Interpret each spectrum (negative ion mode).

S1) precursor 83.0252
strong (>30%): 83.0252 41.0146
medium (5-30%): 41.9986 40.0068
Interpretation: Ion C3H3N2O-, likely [M-H]- of C3H4N2O; structure open. tR 4.6 min. Collision energy 77.
Candidates for C3H4N2O [M-H]-, with the chance of each: N-cyanoacetamide, CC(=O)NC#N 0.25; other 0.75
Peaks: 41.9986: CNO- loss of C2H3N; 83.0252: C3H3N2O- (precursor)

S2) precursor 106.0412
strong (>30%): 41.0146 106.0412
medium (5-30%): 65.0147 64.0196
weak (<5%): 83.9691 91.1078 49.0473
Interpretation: Ion C5H4N3-, likely [M-H]- of C5H5N3; structure open. tR 4.7 min. Collision energy 77.
Candidates for C5H5N3 [M-H]-, with the chance of each: 5-ethynyl-1H-imidazol-2-amine, C#Cc1cnc(N)[nH]1 0.11; CC(CC#N)=NC#N (in silico) 0.04; other 0.85
Peaks: 64.0196: C4H2N- loss of CH2N2; 65.0147: C3HN2- loss of C2H3N; 106.0412: C5H4N3- (precursor)

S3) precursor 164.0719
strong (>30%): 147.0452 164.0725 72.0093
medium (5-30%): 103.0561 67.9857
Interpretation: C9H11NO2, seen as [M-H]-; assigned to Phenylalanine, NC(Cc1ccccc1)C(=O)O. tR 4.7 min. Collision energy 77.
Candidates for C9H11NO2 [M-H]-, with the chance of each: Phenylalanine, NC(Cc1ccccc1)C(=O)O 0.95; other 0.05
Peaks: 72.0093: C2H2NO2- loss of C7H8; 103.0561: C8H7- loss of CH3NO2; 147.0452: C9H7O2- loss of NH3; 164.0725: C9H10NO2- (precursor)

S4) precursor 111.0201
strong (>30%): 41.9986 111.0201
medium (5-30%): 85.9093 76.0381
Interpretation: Ion formula C4H3N2O2-; adduct and structure open. tR 4.7 min. Collision energy 77.
Peaks: 41.9986: CNO- loss of C3H3NO; 111.0201: C4H3N2O2- (precursor)

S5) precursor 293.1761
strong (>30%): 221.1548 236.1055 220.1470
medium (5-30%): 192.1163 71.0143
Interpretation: No annotation. tR 4.7 min. Collision energy 77.

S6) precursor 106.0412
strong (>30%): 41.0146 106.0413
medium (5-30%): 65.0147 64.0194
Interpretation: Ion C5H4N3-, likely [M-H]- of C5H5N3; structure open. tR 4.7 min. Collision energy 77.
Candidates for C5H5N3 [M-H]-, with the chance of each: 5-ethynyl-1H-imidazol-2-amine, C#Cc1cnc(N)[nH]1 0.11; CC(CC#N)=NC#N (in silico) 0.04; other 0.85
Peaks: 64.0194: C4H2N- loss of CH2N2; 65.0147: C3HN2- loss of C2H3N; 106.0413: C5H4N3- (precursor)

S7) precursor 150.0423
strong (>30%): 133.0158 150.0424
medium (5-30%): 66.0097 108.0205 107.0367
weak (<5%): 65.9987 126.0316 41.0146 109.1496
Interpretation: Level 2: guanine | C5H5N5O | [M-H]- | Nc1nc(=O)c2[nH]cnc2[nH]1. Class: Organoheterocyclic compounds > Imidazopyrimidines. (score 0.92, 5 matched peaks). tR 4.8 min. Collision energy 77.
Peaks: 107.0367: C4H3N4- loss of HNCO; 108.0205: C4H2N3O- loss of CH2N2; 150.0424: C5H4N5O- (precursor)

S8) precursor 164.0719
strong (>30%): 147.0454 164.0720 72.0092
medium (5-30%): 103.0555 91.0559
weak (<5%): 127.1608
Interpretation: C9H11NO2, seen as [M-H]-; assigned to Phenylalanine, NC(Cc1ccccc1)C(=O)O. Likely class: Carboxylic acids and derivatives. tR 4.8 min. Collision energy 77.
Candidates for C9H11NO2 [M-H]-, with the chance of each: Phenylalanine, NC(Cc1ccccc1)C(=O)O 0.97; other 0.03
Peaks: 72.0092: C2H2NO2- loss of C7H8; 91.0559: C7H7- (piece *Cc1ccccc1); 103.0555: C8H7- loss of CH3NO2; 147.0454: C9H7O2- loss of NH3; 164.0720: C9H10NO2- (precursor)

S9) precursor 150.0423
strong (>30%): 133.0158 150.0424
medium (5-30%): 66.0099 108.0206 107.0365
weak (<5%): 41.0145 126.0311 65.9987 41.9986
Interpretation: guanine, C5H5N5O, [M-H]-, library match (level 2). SMILES Nc1nc(=O)c2[nH]cnc2[nH]1. Compound class: Organoheterocyclic compounds / Imidazopyrimidines. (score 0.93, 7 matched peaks). tR 4.8 min. Collision energy 77.
Peaks: 107.0365: C4H3N4- loss of HNCO; 108.0206: C4H2N3O- loss of CH2N2; 150.0424: C5H4N5O- (precursor)

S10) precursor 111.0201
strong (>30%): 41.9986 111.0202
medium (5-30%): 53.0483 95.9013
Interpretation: Ion formula C4H3N2O2-; adduct and structure open. tR 4.8 min. Collision energy 77.
Peaks: 41.9986: CNO- loss of C3H3NO; 111.0202: C4H3N2O2- (precursor)

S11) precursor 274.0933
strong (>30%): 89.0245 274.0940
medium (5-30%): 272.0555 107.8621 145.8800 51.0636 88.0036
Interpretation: Ion formula C11H16NO7-; adduct and structure open. tR 4.8 min. Collision energy 77.
Candidates for C11H17NO7 [M-H]-, with the chance of each: CC(O)=NC1C2OCC(O2)C(O)C1OC(C)C(=O)O 0.46; CC(=O)NC1C2COC(O2)C(O)C1OC(C)C(=O)O 0.06; other 0.48
Peaks: 88.0036: C2H2NO3- loss of C9H14O4; 89.0245: C3H5O3- loss of C8H11NO4; 274.0940: C11H16NO7- (precursor)

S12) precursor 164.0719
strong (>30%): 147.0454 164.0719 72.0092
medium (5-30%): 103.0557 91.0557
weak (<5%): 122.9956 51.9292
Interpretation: C9H11NO2, seen as [M-H]-; assigned to Phenylalanine, NC(Cc1ccccc1)C(=O)O. tR 4.9 min. Collision energy 77.
Candidates for C9H11NO2 [M-H]-, with the chance of each: Phenylalanine, NC(Cc1ccccc1)C(=O)O 0.97; other 0.03
Peaks: 72.0092: C2H2NO2- loss of C7H8; 91.0557: C7H7- (piece *Cc1ccccc1); 103.0557: C8H7- loss of CH3NO2; 147.0454: C9H7O2- loss of NH3; 164.0719: C9H10NO2- (precursor)

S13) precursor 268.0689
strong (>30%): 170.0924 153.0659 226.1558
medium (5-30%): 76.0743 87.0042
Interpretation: No annotation. tR 4.9 min. Collision energy 77.

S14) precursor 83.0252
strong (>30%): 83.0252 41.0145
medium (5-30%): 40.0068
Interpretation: Ion C3H3N2O-, likely [M-H]- of C3H4N2O; structure open. tR 4.9 min. Collision energy 77.
Candidates for C3H4N2O [M-H]-, with the chance of each: N-cyanoacetamide, CC(=O)NC#N 0.45; other 0.55

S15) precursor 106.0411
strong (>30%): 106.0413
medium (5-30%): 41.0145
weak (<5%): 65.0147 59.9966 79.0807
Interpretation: Ion C5H4N3-, likely [M-H]- of C5H5N3; structure open. tR 4.9 min. Collision energy 77.
Peaks: 65.0147: C3HN2- loss of C2H3N; 106.0413: C5H4N3- (precursor)

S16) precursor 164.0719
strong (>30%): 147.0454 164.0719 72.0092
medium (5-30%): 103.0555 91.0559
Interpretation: C9H11NO2, seen as [M-H]-; assigned to Phenylalanine, NC(Cc1ccccc1)C(=O)O. Likely class: Carboxylic acids and derivatives. tR 4.9 min. Collision energy 77.
Candidates for C9H11NO2 [M-H]-, with the chance of each: Phenylalanine, NC(Cc1ccccc1)C(=O)O 0.97; other 0.03
Peaks: 72.0092: C2H2NO2- loss of C7H8; 91.0559: C7H7- (piece *Cc1ccccc1); 103.0555: C8H7- loss of CH3NO2; 147.0454: C9H7O2- loss of NH3; 164.0719: C9H10NO2- (precursor)

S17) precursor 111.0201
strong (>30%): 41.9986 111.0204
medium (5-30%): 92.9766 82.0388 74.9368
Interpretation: Ion formula C4H3N2O2-; adduct and structure open. tR 4.9 min. Collision energy 77.
Peaks: 41.9986: CNO- loss of C3H3NO; 111.0204: C4H3N2O2- (precursor)

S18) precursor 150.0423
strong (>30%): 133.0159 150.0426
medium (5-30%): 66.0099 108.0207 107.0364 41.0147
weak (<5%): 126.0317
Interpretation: C5H5N5O, seen as [M-H]-. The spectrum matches guanine, Nc1nc(=O)c2[nH]cnc2[nH]1 (MSI level 2). Compound class: Organoheterocyclic compounds > Imidazopyrimidines. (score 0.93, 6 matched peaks). tR 4.9 min. Collision energy 77.
Peaks: 107.0364: C4H3N4- loss of HNCO; 108.0207: C4H2N3O- loss of CH2N2; 150.0426: C5H4N5O- (precursor)

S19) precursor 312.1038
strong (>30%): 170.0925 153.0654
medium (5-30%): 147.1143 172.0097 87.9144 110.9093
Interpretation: Unknown. tR 5.0 min. Collision energy 77.

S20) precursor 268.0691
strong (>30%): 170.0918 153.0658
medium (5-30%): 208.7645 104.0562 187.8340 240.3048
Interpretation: No confident match or formula. tR 5.0 min. Collision energy 77.

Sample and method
Source: Escherichia coli
Acquired on: Thermo Orbitrap Exploris 240
Preparation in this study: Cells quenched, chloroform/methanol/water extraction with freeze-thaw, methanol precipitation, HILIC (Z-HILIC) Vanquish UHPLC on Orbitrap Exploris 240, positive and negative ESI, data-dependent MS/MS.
Time: 0 h
Dose: 4x MIC
Material: bacterial cell pellet
Strain: clinical isolate
Data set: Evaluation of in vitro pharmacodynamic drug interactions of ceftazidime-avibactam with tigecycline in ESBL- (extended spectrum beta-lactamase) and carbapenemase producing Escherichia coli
